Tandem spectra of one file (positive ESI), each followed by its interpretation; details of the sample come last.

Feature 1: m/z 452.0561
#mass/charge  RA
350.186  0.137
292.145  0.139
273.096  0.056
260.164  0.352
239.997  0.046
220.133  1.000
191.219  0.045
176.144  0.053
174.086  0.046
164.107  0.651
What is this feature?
Not annotated. Elutes at 272 s.

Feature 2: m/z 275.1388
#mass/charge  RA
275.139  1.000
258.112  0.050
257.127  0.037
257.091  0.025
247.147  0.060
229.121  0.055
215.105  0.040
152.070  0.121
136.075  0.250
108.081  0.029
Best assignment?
Ion formula probably C15H19N2O3+. Elutes at 284 s.
Peak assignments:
- 275.139 = precursor
- 258.112 = C15H16NO3+ (NH3 lost)
- 257.127 = C15H17N2O2+ (H2O lost)
- 215.105 = C14H15O2+ (CH4N2O lost)
- 152.070 = C8H10NO2+
- 136.075 = C8H10NO+
- 108.081 = C7H10N+

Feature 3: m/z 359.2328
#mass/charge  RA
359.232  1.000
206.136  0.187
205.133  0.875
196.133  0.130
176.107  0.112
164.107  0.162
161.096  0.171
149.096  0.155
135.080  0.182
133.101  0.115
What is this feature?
Composition C21H31N2O3+; not identified further. Elutes at 282 s.
Peak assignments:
- 359.232 = precursor
- 205.133 = C12H17N2O+
- 196.133 = C11H18NO2+
- 176.107 = C11H14NO+
- 164.107 = C10H14NO+
- 161.096 = C11H13O+
- 149.096 = C10H13O+
- 135.080 = C9H11O+
- 133.101 = C10H13+

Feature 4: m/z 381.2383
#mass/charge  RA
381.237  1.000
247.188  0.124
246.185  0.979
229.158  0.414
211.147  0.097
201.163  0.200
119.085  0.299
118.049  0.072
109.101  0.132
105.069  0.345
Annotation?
Formula only (level 4): C20H32N2O5, [M+H]+. Elutes at 281 s.
Peak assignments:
- 381.237 = precursor
- 246.185 = C16H24NO+
- 229.158 = C16H21O+
- 201.163 = C15H21+
- 119.085 = C9H11+
- 118.049 = C4H8NO3+
- 109.101 = C8H13+
- 105.069 = C8H9+

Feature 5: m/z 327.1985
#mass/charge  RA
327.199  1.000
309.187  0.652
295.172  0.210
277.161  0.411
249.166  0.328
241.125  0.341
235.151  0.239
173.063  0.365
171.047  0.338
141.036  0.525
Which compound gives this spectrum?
Composition C18H31O3S+; not identified further. Elutes at 272 s.
Peak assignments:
- 327.199 = precursor
- 309.187 = C18H29O2S+ (H2O lost)
- 295.172 = C17H27O2S+ (CH4O lost)
- 277.161 = C17H25OS+ (CH6O2 lost)
- 249.166 = C16H25S+ (C2H6O3 lost)
- 241.125 = C13H21O2S+ (C5H10O lost)
- 235.151 = C15H23S+ (C3H8O3 lost)
- 173.063 = C8H13O2S+
- 171.047 = C8H11O2S+
- 141.036 = C7H9OS+

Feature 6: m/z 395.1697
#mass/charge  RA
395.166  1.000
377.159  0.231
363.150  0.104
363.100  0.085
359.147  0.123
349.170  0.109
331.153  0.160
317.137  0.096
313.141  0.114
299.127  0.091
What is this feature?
Ion C20H27O8+, likely [M+H]+ of C20H26O8; structure open. Elutes at 298 s.
Peak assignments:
- 395.166 = precursor
- 377.159 = C20H25O7+ (H2O lost)
- 359.147 = C20H23O6+ (2 H2O lost)
- 331.153 = C19H23O5+ (CH2O2 + H2O lost)
- 317.137 = C18H21O5+ (C2H6O3 lost)
- 313.141 = C19H21O4+ (CH6O4 lost)
- 299.127 = C18H19O4+ (C2H8O4 lost)

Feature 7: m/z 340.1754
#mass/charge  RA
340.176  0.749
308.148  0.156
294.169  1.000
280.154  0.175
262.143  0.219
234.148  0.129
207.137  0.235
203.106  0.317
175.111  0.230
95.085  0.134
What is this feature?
Ion C17H26NO6+, likely [M+H]+ of C17H25NO6; structure open. Class: Carboxylic acids and derivatives. Elutes at 270 s.
Peak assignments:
- 340.176 = precursor
- 308.148 = C16H22NO5+ (CH4O lost)
- 294.169 = C16H24NO4+ (CH2O2 lost)
- 280.154 = C15H22NO4+ (C2H4O2 lost)
- 262.143 = C15H20NO3+ (C2H6O3 lost)
- 234.148 = C14H20NO2+
- 207.137 = C13H19O2+
- 203.106 = C13H15O2+
- 175.111 = C12H15O+
- 95.085 = C7H11+

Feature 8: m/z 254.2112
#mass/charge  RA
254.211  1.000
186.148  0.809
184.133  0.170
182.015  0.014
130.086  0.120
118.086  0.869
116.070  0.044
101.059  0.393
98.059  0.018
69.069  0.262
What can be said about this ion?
Composition C15H28NO2+; not identified further. Elutes at 296 s.
Peak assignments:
- 254.211 = precursor
- 186.148 = C10H20NO2+ (C5H8 lost)
- 184.133 = C10H18NO2+ (C5H10 lost)
- 130.086 = C6H12NO2+
- 118.086 = C5H12NO2+
- 116.070 = C5H10NO2+
- 101.059 = C5H9O2+
- 69.069 = C5H9+

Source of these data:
Source given for the study: environmental samples
Instrument: LTQ Orbitrap Elite
Sample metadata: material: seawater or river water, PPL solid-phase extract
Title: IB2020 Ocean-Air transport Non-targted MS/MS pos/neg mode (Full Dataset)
Tags: Non-targted MS/MS, DOM, Aerosols, Anthropogenic pollution
Accession: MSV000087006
